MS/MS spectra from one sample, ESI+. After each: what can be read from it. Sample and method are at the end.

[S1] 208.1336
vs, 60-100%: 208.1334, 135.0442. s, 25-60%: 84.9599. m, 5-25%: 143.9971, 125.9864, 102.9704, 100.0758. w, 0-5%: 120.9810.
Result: The ion is C12H18NO2+. Likely class: Benzene and substituted derivatives. (p = 1.00). Eluted at 7.3 min.
Annotated peaks: 208.1334 = precursor | 135.0442 = C8H7O2+ (loss of C4H11N) | 100.0758 = C5H10NO+ (loss of C7H8O)

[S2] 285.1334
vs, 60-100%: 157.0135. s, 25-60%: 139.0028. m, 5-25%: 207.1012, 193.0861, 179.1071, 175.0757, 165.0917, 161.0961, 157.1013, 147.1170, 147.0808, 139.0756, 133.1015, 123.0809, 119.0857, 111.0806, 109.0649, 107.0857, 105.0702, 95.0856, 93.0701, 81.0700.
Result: The ion is C14H21O6+. (p = 0.99). Eluted at 7.3 min.
Annotated peaks: 207.1012 = C12H15O3+ (loss of C2H6O3) | 193.0861 = C11H13O3+ (loss of C3H8O3) | 179.1071 = C11H15O2+ (loss of C3H6O4) | 175.0757 = C11H11O2+ (loss of C3H10O4) | 165.0917 = C10H13O2+ (loss of C4H8O4) | 161.0961 = C11H13O+ (loss of C3H8O5) | 157.1013 = C12H13+ (loss of C2H8O6) | 157.0135 = C6H5O5+ (loss of C8H16O) | 147.1170 = C11H15+ (loss of C3H6O6) | 147.0808 = C10H11O+ (loss of C4H10O5) | 139.0756 = C8H11O2+ (loss of C6H10O4) | 133.1015 = C10H13+ (loss of C4H8O6) | 123.0809 = C8H11O+ (loss of C6H10O5) | 119.0857 = C9H11+ (loss of C5H10O6) | 111.0806 = C7H11O+ (loss of C7H10O5) | 109.0649 = C7H9O+ (loss of C7H12O5) | 107.0857 = C8H11+ (loss of C6H10O6) | 105.0702 = C8H9+ (loss of C6H12O6) | 95.0856 = C7H11+ (loss of C7H10O6) | 93.0701 = C7H9+ (loss of C7H12O6) | 81.0700 = C6H9+

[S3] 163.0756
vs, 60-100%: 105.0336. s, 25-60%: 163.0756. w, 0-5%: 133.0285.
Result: The ion is C10H11O2+. (p = 1.00). Eluted at 7.3 min.
Annotated peaks: 163.0756 = precursor | 105.0336 = C7H5O+ (loss of C3H6O)

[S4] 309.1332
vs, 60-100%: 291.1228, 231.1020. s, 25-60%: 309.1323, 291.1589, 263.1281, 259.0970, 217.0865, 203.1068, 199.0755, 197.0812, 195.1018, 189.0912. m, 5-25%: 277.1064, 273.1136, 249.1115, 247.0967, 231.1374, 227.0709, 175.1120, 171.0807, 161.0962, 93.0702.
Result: Ion C16H21O6+, likely [M+H]+ of C16H20O6; structure open. (p = 0.85). Eluted at 7.3 min.
Annotated peaks: 309.1323 = precursor | 291.1228 = C16H19O5+ (loss of H2O) | 277.1064 = C15H17O5+ (loss of CH4O) | 263.1281 = C15H19O4+ (loss of CH2O2) | 259.0970 = C15H15O4+ (loss of CH6O2) | 249.1115 = C14H17O4+ (loss of C2H4O2) | 247.0967 = C14H15O4+ (loss of C2H6O2) | 231.1374 = C15H19O2+ (loss of CH2O4) | 231.1020 = C14H15O3+ (loss of C2H6O3) | 227.0709 = C14H11O3+ (loss of C2H10O3) | 217.0865 = C13H13O3+ (loss of C3H8O3) | 203.1068 = C13H15O2+ (loss of C3H6O4) | 199.0755 = C13H11O2+ (loss of C3H10O4) | 197.0812 = C10H13O4+ (loss of C6H8O2) | 195.1018 = C11H15O3+ (loss of C5H6O3) | 189.0912 = C12H13O2+ (loss of C4H8O4) | 175.1120 = C12H15O+ (loss of C4H6O5) | 171.0807 = C12H11O+ (loss of C4H10O5) | 161.0962 = C11H13O+ (loss of C5H8O5) | 93.0702 = C7H9+

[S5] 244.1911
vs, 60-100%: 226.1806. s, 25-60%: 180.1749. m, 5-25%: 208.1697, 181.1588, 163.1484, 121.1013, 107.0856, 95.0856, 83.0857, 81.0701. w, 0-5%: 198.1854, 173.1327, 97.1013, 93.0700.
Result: Ion C13H26NO3+, likely [M+H]+ of C13H25NO3; structure open. Likely class: Fatty Acyls. (p = 0.98). Eluted at 7.4 min.
Annotated peaks: 226.1806 = C13H24NO2+ (loss of H2O) | 208.1697 = C13H22NO+ (loss of 2 H2O) | 198.1854 = C12H24NO+ (loss of CH2O2) | 181.1588 = C12H21O+ (loss of CH5NO2) | 180.1749 = C12H22N+ (loss of CH2O2 + H2O) | 173.1327 = C13H17+ (loss of H9NO3) | 163.1484 = C12H19+ (loss of CH7NO3) | 121.1013 = C9H13+ (loss of C4H13NO3) | 107.0856 = C8H11+ (loss of C5H15NO3) | 97.1013 = C7H13+ (loss of C6H13NO3) | 95.0856 = C7H11+ (loss of C6H15NO3) | 83.0857 = C6H11+ (loss of C7H15NO3) | 81.0701 = C6H9+ (loss of C7H17NO3)
Structure candidates for C13H25NO3 [M+H]+, most likely first: 13-amino-13-oxotridecanoic acid, NC(=O)CCCCCCCCCCCC(=O)O (in silico): 21% | something else: 79%

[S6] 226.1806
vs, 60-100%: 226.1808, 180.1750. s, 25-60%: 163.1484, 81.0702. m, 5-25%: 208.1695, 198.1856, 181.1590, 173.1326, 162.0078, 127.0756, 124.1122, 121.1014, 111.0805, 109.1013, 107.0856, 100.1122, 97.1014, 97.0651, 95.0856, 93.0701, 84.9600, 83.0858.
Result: Level 3: related to the [M+H-H2O]+ ion of Brassylic acid, O=C(O)CCCCCCCCCCCC(=O)O, with +HN -O (-0.9840 Da). Ion formula C13H24NO2+. Treat the relationship as a lead only. Co-elutes with S5, which gives this ion as a fragment: possibly formed in the source. Eluted at 7.4 min.
Annotated peaks: 226.1808 = precursor | 208.1695 = C13H22NO+ (loss of H2O) | 181.1590 = C12H21O+ (loss of CH3NO) | 180.1750 = C12H22N+ (loss of CH2O2) | 173.1326 = C13H17+ (loss of 2 H2O + NH3) | 163.1484 = C12H19+ (loss of CH5NO2) | 124.1122 = C8H14N+ (loss of C5H10O2) | 121.1014 = C9H13+ (loss of C4H11NO2) | 111.0805 = C7H11O+ (loss of C6H13NO) | 109.1013 = C8H13+ (loss of C5H11NO2) | 107.0856 = C8H11+ (loss of C5H13NO2) | 97.1014 = C7H13+ (loss of C6H11NO2) | 97.0651 = C6H9O+ (loss of C7H15NO) | 95.0856 = C7H11+ (loss of C6H13NO2) | 93.0701 = C7H9+ (loss of C6H15NO2) | 83.0858 = C6H11+ (loss of C7H13NO2) | 81.0702 = C6H9+ (loss of C7H15NO2)

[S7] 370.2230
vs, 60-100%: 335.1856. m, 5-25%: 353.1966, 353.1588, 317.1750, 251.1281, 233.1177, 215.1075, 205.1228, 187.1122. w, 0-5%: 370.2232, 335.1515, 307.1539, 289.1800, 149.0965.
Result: Ion C19H32NO6+, likely [M+NH4]+ of C19H28O6; structure open. (p = 0.98). Eluted at 7.4 min.
Annotated peaks: 370.2232 = precursor | 353.1966 = C19H29O6+ (loss of NH3) | 335.1856 = C19H27O5+ (loss of H2O + NH3) | 317.1750 = C19H25O4+ (loss of 2 H2O + NH3) | 289.1800 = C18H25O3+ (loss of CH7NO3) | 251.1281 = C14H19O4+ (loss of C5H13NO2) | 205.1228 = C13H17O2+ (loss of C6H15NO4) | 187.1122 = C13H15O+ (loss of C6H17NO5)

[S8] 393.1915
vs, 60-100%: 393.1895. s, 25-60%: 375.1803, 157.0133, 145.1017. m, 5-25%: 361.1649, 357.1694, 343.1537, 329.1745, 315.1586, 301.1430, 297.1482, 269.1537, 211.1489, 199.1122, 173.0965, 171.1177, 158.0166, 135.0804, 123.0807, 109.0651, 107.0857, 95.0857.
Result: Ion C21H29O7+, likely [M+H]+ of C21H28O7; structure open. (p = 0.83). Eluted at 7.4 min.
Annotated peaks: 393.1895 = precursor | 375.1803 = C21H27O6+ (loss of H2O) | 361.1649 = C20H25O6+ (loss of CH4O) | 357.1694 = C21H25O5+ (loss of 2 H2O) | 343.1537 = C20H23O5+ (loss of CH6O2) | 329.1745 = C20H25O4+ (loss of CH2O2 + H2O) | 315.1586 = C19H23O4+ (loss of C2H6O3) | 301.1430 = C18H21O4+ (loss of C3H8O3) | 297.1482 = C19H21O3+ (loss of C2H8O4) | 269.1537 = C18H21O2+ (loss of C3H8O5) | 211.1489 = C16H19+ (loss of C5H10O7) | 199.1122 = C14H15O+ (loss of C7H14O6) | 173.0965 = C12H13O+ | 171.1177 = C13H15+ | 157.0133 = C6H5O5+ | 145.1017 = C11H13+ | 135.0804 = C9H11O+ | 123.0807 = C8H11O+ | 109.0651 = C7H9O+ | 107.0857 = C8H11+ | 95.0857 = C7H11+
Structure candidates for C21H28O7 [M+H]+, most likely first: Nothospondin, COC1=C(C)C2CC(=O)OC3CC4C(C)C(O)C(O)C(=O)C4(C)C(C1=O)C32C: 8% | Picrasin G, COC1=C(C)C2(O)CC(=O)OC3CC4C(C)CC(O)C(=O)C4(C)C(C1=O)C32C: 7% | COC1=C(C)C2CC(=O)OC3C(O)C4C(C)CC(O)C(=O)C4(C)C(C1=O)C23C: 5% | COC1C(=O)C=C(C)C2CC3OC(=O)CC4C(C)C(O)C5(O)OCC34C5C21C: 3% | something else: 77%

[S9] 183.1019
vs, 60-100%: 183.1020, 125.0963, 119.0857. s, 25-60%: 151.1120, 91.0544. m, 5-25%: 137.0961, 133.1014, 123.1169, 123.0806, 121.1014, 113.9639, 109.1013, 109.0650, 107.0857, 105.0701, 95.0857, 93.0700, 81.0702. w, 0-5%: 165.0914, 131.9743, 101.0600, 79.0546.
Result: The ion is C10H15O3+. (p = 1.00). Eluted at 7.4 min.
Annotated peaks: 183.1020 = precursor | 137.0961 = C9H13O+ (loss of CH2O2) | 125.0963 = C8H13O+ (loss of C2H2O2) | 123.0806 = C8H11O+ (loss of C2H4O2) | 121.1014 = C9H13+ (loss of CH2O3) | 119.0857 = C9H11+ (loss of CH2O2 + H2O) | 109.1013 = C8H13+ (loss of C2H2O3) | 109.0650 = C7H9O+ (loss of C3H6O2) | 107.0857 = C8H11+ (loss of C2H4O3) | 105.0701 = C8H9+ (loss of C2H6O3) | 95.0857 = C7H11+ (loss of C3H4O3) | 93.0700 = C7H9+ (loss of C3H6O3) | 91.0544 = C7H7+ (loss of C3H8O3) | 81.0702 = C6H9+ (loss of C4H6O3) | 79.0546 = C6H7+ (loss of C4H8O3)

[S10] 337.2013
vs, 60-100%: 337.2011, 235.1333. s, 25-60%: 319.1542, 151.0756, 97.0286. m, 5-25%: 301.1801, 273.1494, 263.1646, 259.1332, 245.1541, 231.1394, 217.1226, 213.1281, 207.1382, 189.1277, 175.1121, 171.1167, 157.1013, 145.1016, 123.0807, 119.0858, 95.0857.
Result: The ion is C19H29O5+. (p = 1.00). Eluted at 7.5 min.
Annotated peaks: 337.2011 = precursor | 301.1801 = C19H25O3+ (loss of 2 H2O) | 273.1494 = C17H21O3+ (loss of C2H8O2) | 263.1646 = C16H23O3+ (loss of C3H6O2) | 259.1332 = C16H19O3+ (loss of C3H10O2) | 245.1541 = C16H21O2+ (loss of C3H8O3) | 235.1333 = C14H19O3+ (loss of C5H10O2) | 217.1226 = C14H17O2+ (loss of C5H12O3) | 207.1382 = C13H19O2+ (loss of C6H10O3) | 189.1277 = C13H17O+ (loss of C6H12O4) | 175.1121 = C12H15O+ (loss of C7H14O4) | 171.1167 = C13H15+ (loss of C6H14O5) | 157.1013 = C12H13+ (loss of C7H16O5) | 151.0756 = C9H11O2+ (loss of C10H18O3) | 145.1016 = C11H13+ (loss of C8H16O5) | 123.0807 = C8H11O+ | 119.0858 = C9H11+ | 97.0286 = C5H5O2+ | 95.0857 = C7H11+

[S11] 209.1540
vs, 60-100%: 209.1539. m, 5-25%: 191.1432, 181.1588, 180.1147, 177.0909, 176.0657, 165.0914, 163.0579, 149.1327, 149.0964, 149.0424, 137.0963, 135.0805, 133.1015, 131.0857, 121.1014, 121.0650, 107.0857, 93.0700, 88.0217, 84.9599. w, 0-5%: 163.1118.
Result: The ion is C13H21O2+. (p = 1.00). Eluted at 7.5 min.
Annotated peaks: 209.1539 = precursor | 191.1432 = C13H19O+ (loss of H2O) | 181.1588 = C12H21O+ (loss of CO) | 180.1147 = C11H16O2+• | 165.0914 = C10H13O2+ (loss of C3H8) | 163.1118 = C11H15O+ (loss of C2H6O) | 149.1327 = C11H17+ (loss of C2H4O2) | 149.0964 = C10H13O+ (loss of C3H8O) | 137.0963 = C9H13O+ (loss of C4H8O) | 135.0805 = C9H11O+ (loss of C4H10O) | 133.1015 = C10H13+ (loss of C3H8O2) | 131.0857 = C10H11+ (loss of C3H10O2) | 121.1014 = C9H13+ (loss of C4H8O2) | 121.0650 = C8H9O+ (loss of C5H12O) | 107.0857 = C8H11+ (loss of C5H10O2) | 93.0700 = C7H9+ (loss of C6H12O2)

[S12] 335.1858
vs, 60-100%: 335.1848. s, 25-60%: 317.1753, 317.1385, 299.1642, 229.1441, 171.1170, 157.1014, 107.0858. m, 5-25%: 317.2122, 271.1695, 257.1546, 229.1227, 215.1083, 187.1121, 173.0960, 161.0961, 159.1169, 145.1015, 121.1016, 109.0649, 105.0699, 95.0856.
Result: The ion is C19H27O5+. (p = 1.00). Eluted at 7.5 min.
Annotated peaks: 335.1848 = precursor | 317.1753 = C19H25O4+ (loss of H2O) | 299.1642 = C19H23O3+ (loss of 2 H2O) | 271.1695 = C18H23O2+ (loss of CH2O2 + H2O) | 257.1546 = C17H21O2+ (loss of C2H6O3) | 229.1441 = C12H21O4+ (loss of C7H6O) | 229.1227 = C15H17O2+ (loss of C4H10O3) | 187.1121 = C13H15O+ (loss of C6H12O4) | 173.0960 = C12H13O+ (loss of C7H14O4) | 171.1170 = C13H15+ (loss of C6H12O5) | 161.0961 = C11H13O+ (loss of C8H14O4) | 159.1169 = C12H15+ (loss of C7H12O5) | 157.1014 = C12H13+ (loss of C7H14O5) | 145.1015 = C11H13+ (loss of C8H14O5) | 121.1016 = C9H13+ | 109.0649 = C7H9O+ | 107.0858 = C8H11+ | 105.0699 = C8H9+ | 95.0856 = C7H11+

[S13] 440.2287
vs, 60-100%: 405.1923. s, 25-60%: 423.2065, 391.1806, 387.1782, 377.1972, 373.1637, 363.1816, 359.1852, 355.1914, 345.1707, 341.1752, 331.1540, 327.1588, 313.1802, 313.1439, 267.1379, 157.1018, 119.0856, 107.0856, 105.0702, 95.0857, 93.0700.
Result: Ion C22H34NO8+, likely [M+NH4]+ of C22H30O8; structure open. (p = 0.95). Eluted at 7.5 min.
Annotated peaks: 405.1923 = C22H29O7+ (loss of H2O + NH3) | 377.1972 = C21H29O6+ (loss of CH5NO2) | 373.1637 = C21H25O6+ (loss of CH9NO2) | 363.1816 = C20H27O6+ (loss of C2H7NO2) | 359.1852 = C21H27O5+ (loss of CH7NO3) | 345.1707 = C20H25O5+ (loss of C2H9NO3) | 341.1752 = C21H25O4+ (loss of CH9NO4) | 331.1540 = C19H23O5+ (loss of C3H11NO3) | 327.1588 = C20H23O4+ (loss of C2H11NO4) | 313.1802 = C20H25O3+ (loss of C2H9NO5) | 313.1439 = C19H21O4+ (loss of C3H13NO4) | 157.1018 = C12H13+ | 119.0856 = C9H11+ | 107.0856 = C8H11+ | 105.0702 = C8H9+ | 95.0857 = C7H11+ | 93.0700 = C7H9+

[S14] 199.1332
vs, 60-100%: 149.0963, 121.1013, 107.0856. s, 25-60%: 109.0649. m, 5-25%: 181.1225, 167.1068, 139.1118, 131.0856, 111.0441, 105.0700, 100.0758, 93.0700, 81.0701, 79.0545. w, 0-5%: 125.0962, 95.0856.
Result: Ion C11H19O3+, likely [M+H]+ of C11H18O3; structure open. (p = 0.86). Eluted at 7.5 min.
Annotated peaks: 181.1225 = C11H17O2+ (loss of H2O) | 167.1068 = C10H15O2+ (loss of CH4O) | 149.0963 = C10H13O+ (loss of CH6O2) | 139.1118 = C9H15O+ (loss of C2H4O2) | 131.0856 = C10H11+ (loss of CH8O3) | 125.0962 = C8H13O+ (loss of C3H6O2) | 121.1013 = C9H13+ (loss of C2H6O3) | 111.0441 = C6H7O2+ (loss of C5H12O) | 109.0649 = C7H9O+ (loss of C4H10O2) | 107.0856 = C8H11+ (loss of C3H8O3) | 105.0700 = C8H9+ (loss of C3H10O3) | 93.0700 = C7H9+ (loss of C4H10O3) | 81.0701 = C6H9+ (loss of C5H10O3) | 79.0545 = C6H7+ (loss of C5H12O3)

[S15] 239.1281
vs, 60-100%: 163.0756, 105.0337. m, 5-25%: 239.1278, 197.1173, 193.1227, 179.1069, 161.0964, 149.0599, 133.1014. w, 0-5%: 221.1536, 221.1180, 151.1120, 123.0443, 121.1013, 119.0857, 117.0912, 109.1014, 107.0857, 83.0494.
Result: Ion C13H19O4+, likely [M+H]+ of C13H18O4; structure open. Likely class: Benzene and substituted derivatives. (p = 0.94). Eluted at 7.6 min.
Annotated peaks: 239.1278 = precursor | 221.1180 = C13H17O3+ (loss of H2O) | 197.1173 = C11H17O3+ (loss of C2H2O) | 193.1227 = C12H17O2+ (loss of CH2O2) | 179.1069 = C11H15O2+ (loss of C2H4O2) | 163.0756 = C10H11O2+ (loss of C3H8O2) | 161.0964 = C11H13O+ (loss of C2H6O3) | 149.0599 = C9H9O2+ (loss of C4H10O2) | 133.1014 = C10H13+ (loss of C3H6O4) | 119.0857 = C9H11+ (loss of C4H8O4) | 117.0912 = C6H13O2+ (loss of C7H6O2) | 105.0337 = C7H5O+ (loss of C6H14O3) | 83.0494 = C5H7O+ (loss of C8H12O3)

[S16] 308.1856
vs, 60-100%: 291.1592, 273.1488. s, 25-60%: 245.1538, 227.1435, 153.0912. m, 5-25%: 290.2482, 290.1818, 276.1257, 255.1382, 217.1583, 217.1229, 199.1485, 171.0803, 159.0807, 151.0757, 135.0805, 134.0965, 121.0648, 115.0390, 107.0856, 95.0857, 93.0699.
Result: Ion C17H26NO4+, likely [M+NH4]+ of C17H22O4; structure open. (p = 0.96). Eluted at 7.6 min.
Annotated peaks: 291.1592 = C17H23O4+ (loss of NH3) | 273.1488 = C17H21O3+ (loss of H2O + NH3) | 255.1382 = C17H19O2+ (loss of 2 H2O + NH3) | 245.1538 = C16H21O2+ (loss of CH5NO2) | 227.1435 = C16H19O+ (loss of CH7NO3) | 217.1583 = C15H21O+ (loss of C2H5NO3) | 217.1229 = C14H17O2+ (loss of C3H9NO2) | 199.1485 = C15H19+ (loss of C2H7NO4) | 159.0807 = C11H11O+ (loss of C6H15NO3) | 153.0912 = C9H13O2+ (loss of C8H13NO2) | 151.0757 = C9H11O2+ (loss of C8H15NO2) | 135.0805 = C9H11O+ (loss of C8H15NO3) | 121.0648 = C8H9O+ (loss of C9H17NO3) | 115.0390 = C5H7O3+ (loss of C12H19NO) | 107.0856 = C8H11+ | 95.0857 = C7H11+ | 93.0699 = C7H9+

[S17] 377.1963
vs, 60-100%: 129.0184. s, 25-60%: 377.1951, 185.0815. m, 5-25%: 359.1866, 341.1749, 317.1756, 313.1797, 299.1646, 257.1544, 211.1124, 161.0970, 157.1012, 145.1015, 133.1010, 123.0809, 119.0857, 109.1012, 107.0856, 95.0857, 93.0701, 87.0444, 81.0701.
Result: The ion is C21H29O6+. (p = 1.00). Eluted at 7.6 min.
Annotated peaks: 377.1951 = precursor | 359.1866 = C21H27O5+ (loss of H2O) | 341.1749 = C21H25O4+ (loss of 2 H2O) | 317.1756 = C19H25O4+ (loss of C2H4O2) | 313.1797 = C20H25O3+ (loss of CH2O2 + H2O) | 299.1646 = C19H23O3+ (loss of C2H6O3) | 257.1544 = C17H21O2+ (loss of C4H8O4) | 211.1124 = C15H15O+ (loss of C6H14O5) | 185.0815 = C9H13O4+ (loss of C12H16O2) | 161.0970 = C11H13O+ | 157.1012 = C12H13+ | 145.1015 = C11H13+ | 133.1010 = C10H13+ | 129.0184 = C5H5O4+ | 123.0809 = C8H11O+ | 119.0857 = C9H11+ | 109.1012 = C8H13+ | 107.0856 = C8H11+ | 95.0857 = C7H11+ | 93.0701 = C7H9+ | 87.0444 = C4H7O2+ | 81.0701 = C6H9+

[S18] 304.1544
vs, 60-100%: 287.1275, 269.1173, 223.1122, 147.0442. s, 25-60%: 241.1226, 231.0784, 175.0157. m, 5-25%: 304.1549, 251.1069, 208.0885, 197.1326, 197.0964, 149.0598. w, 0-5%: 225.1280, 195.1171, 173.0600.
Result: Ion C17H22NO4+, likely [M+NH4]+ of C17H18O4; structure open. (p = 0.95). Eluted at 7.6 min.
Annotated peaks: 304.1549 = precursor | 287.1275 = C17H19O4+ (loss of NH3) | 269.1173 = C17H17O3+ (loss of H2O + NH3) | 251.1069 = C17H15O2+ (loss of 2 H2O + NH3) | 241.1226 = C16H17O2+ (loss of CH5NO2) | 223.1122 = C16H15O+ (loss of CH7NO3) | 197.1326 = C15H17+ (loss of C2H5NO4) | 197.0964 = C14H13O+ (loss of C3H9NO3) | 195.1171 = C15H15+ (loss of C2H7NO4) | 173.0600 = C11H9O2+ (loss of C6H13NO2) | 149.0598 = C9H9O2+ (loss of C8H13NO2) | 147.0442 = C9H7O2+ (loss of C8H15NO2)

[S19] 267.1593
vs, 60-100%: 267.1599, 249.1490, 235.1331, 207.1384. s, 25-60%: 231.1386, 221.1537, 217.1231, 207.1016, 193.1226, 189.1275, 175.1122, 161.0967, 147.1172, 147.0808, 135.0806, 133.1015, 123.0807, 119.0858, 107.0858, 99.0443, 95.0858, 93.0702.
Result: The ion is C15H23O4+. (p = 1.00). Eluted at 7.7 min.
Annotated peaks: 267.1599 = precursor | 249.1490 = C15H21O3+ (loss of H2O) | 235.1331 = C14H19O3+ (loss of CH4O) | 231.1386 = C15H19O2+ (loss of 2 H2O) | 221.1537 = C14H21O2+ (loss of CH2O2) | 217.1231 = C14H17O2+ (loss of CH6O2) | 207.1384 = C13H19O2+ (loss of C2H4O2) | 207.1016 = C12H15O3+ (loss of C3H8O) | 193.1226 = C12H17O2+ (loss of C3H6O2) | 189.1275 = C13H17O+ (loss of C2H6O3) | 175.1122 = C12H15O+ (loss of C3H8O3) | 161.0967 = C11H13O+ (loss of C4H10O3) | 147.1172 = C11H15+ (loss of C4H8O4) | 147.0808 = C10H11O+ (loss of C5H12O3) | 135.0806 = C9H11O+ (loss of C6H12O3) | 133.1015 = C10H13+ (loss of C5H10O4) | 123.0807 = C8H11O+ (loss of C7H12O3) | 119.0858 = C9H11+ (loss of C6H12O4) | 107.0858 = C8H11+ (loss of C7H12O4) | 99.0443 = C5H7O2+ (loss of C10H16O2) | 95.0858 = C7H11+ (loss of C8H12O4) | 93.0702 = C7H9+ (loss of C8H14O4)

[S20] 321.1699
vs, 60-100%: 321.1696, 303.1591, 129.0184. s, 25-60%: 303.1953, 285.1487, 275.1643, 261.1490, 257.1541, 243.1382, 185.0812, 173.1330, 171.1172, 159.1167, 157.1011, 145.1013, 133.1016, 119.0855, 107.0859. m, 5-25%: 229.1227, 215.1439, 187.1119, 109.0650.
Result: The ion is C18H25O5+. (p = 1.00). Eluted at 7.7 min.
Annotated peaks: 321.1696 = precursor | 303.1591 = C18H23O4+ (loss of H2O) | 285.1487 = C18H21O3+ (loss of 2 H2O) | 275.1643 = C17H23O3+ (loss of CH2O2) | 261.1490 = C16H21O3+ (loss of C2H4O2) | 257.1541 = C17H21O2+ (loss of CH2O2 + H2O) | 243.1382 = C16H19O2+ (loss of C2H6O3) | 229.1227 = C15H17O2+ (loss of C3H8O3) | 215.1439 = C15H19O+ (loss of C3H6O4) | 187.1119 = C13H15O+ (loss of C5H10O4) | 185.0812 = C9H13O4+ (loss of C9H12O) | 173.1330 = C13H17+ (loss of C5H8O5) | 171.1172 = C13H15+ (loss of C5H10O5) | 159.1167 = C12H15+ (loss of C6H10O5) | 157.1011 = C12H13+ (loss of C6H12O5) | 145.1013 = C11H13+ (loss of C7H12O5) | 133.1016 = C10H13+ (loss of C8H12O5) | 129.0184 = C5H5O4+ (loss of C13H20O) | 119.0855 = C9H11+ | 109.0650 = C7H9O+ | 107.0859 = C8H11+

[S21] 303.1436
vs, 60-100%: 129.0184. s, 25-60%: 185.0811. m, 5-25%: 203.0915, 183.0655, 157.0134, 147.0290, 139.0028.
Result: The ion is C14H23O7+. Likely class: Carboxylic acids and derivatives. (p = 1.00). Eluted at 7.7 min.
Annotated peaks: 203.0915 = C9H15O5+ (loss of C5H8O2) | 185.0811 = C9H13O4+ (loss of C5H10O3) | 183.0655 = C9H11O4+ (loss of C5H12O3) | 157.0134 = C6H5O5+ (loss of C8H18O2) | 147.0290 = C5H7O5+ (loss of C9H16O2) | 129.0184 = C5H5O4+ (loss of C9H18O3)

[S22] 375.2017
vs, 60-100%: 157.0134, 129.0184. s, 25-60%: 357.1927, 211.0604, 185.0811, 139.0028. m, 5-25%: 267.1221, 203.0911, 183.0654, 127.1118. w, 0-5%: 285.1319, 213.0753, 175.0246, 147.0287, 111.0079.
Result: Ion C18H31O8+, likely [M+H]+ of C18H30O8; structure open. Likely class: Carboxylic acids and derivatives. (p = 0.90). Eluted at 7.7 min.
Annotated peaks: 213.0753 = C10H13O5+ (loss of C8H18O3) | 203.0911 = C9H15O5+ (loss of C9H16O3) | 185.0811 = C9H13O4+ (loss of C9H18O4) | 183.0654 = C9H11O4+ (loss of C9H20O4) | 175.0246 = C6H7O6+ | 157.0134 = C6H5O5+ | 129.0184 = C5H5O4+ | 127.1118 = C8H15O+ | 111.0079 = C5H3O3+

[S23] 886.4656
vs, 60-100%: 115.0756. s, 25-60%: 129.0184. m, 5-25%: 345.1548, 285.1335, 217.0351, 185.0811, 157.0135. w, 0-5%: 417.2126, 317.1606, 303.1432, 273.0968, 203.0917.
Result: Ion C40H72NO20+, likely [2M+NH4]+ of C20H34O10; structure open. Likely class: Carboxylic acids and derivatives. This ion alone may not settle the call. (p = 0.91). Eluted at 7.7 min.
Annotated peaks: 417.2126 = C20H33O9+ | 345.1548 = C16H25O8+ | 303.1432 = C14H23O7+ | 285.1335 = C14H21O6+ | 217.0351 = C8H9O7+ | 203.0917 = C9H15O5+ | 185.0811 = C9H13O4+ | 157.0135 = C6H5O5+ | 129.0184 = C5H5O4+ | 115.0756 = C6H11O2+

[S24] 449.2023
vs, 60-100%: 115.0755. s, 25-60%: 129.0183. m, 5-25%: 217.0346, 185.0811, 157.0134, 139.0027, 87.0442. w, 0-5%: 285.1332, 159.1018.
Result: The ion is C20H33O11+. Likely class: Carboxylic acids and derivatives. (p = 0.95). Eluted at 7.8 min.
Annotated peaks: 217.0346 = C8H9O7+ | 185.0811 = C9H13O4+ | 157.0134 = C6H5O5+ | 129.0183 = C5H5O4+ | 115.0755 = C6H11O2+ | 87.0442 = C4H7O2+

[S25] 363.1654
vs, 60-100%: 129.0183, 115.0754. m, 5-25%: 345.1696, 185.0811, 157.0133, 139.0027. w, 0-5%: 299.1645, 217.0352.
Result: Ion C16H27O9+, likely [M+H]+ of C16H26O9; structure open. Likely class: Carboxylic acids and derivatives. (p = 0.97). Eluted at 7.8 min.
Annotated peaks: 217.0352 = C8H9O7+ (loss of C8H18O2) | 185.0811 = C9H13O4+ (loss of C7H14O5) | 157.0133 = C6H5O5+ | 129.0183 = C5H5O4+ | 115.0754 = C6H11O2+

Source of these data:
Organism listed for the study: Coral reef
Preparation in this study: Solid-phase extraction of dissolved organic matter from seawater incubations; LC-MS/MS on Q Exactive; feature-based molecular networking with MZmine2.
Material: seawater exudate (dissolved organic matter)
Setting: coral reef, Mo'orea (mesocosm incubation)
Dataset: IIN - Coral Reef Metabolites Moorea
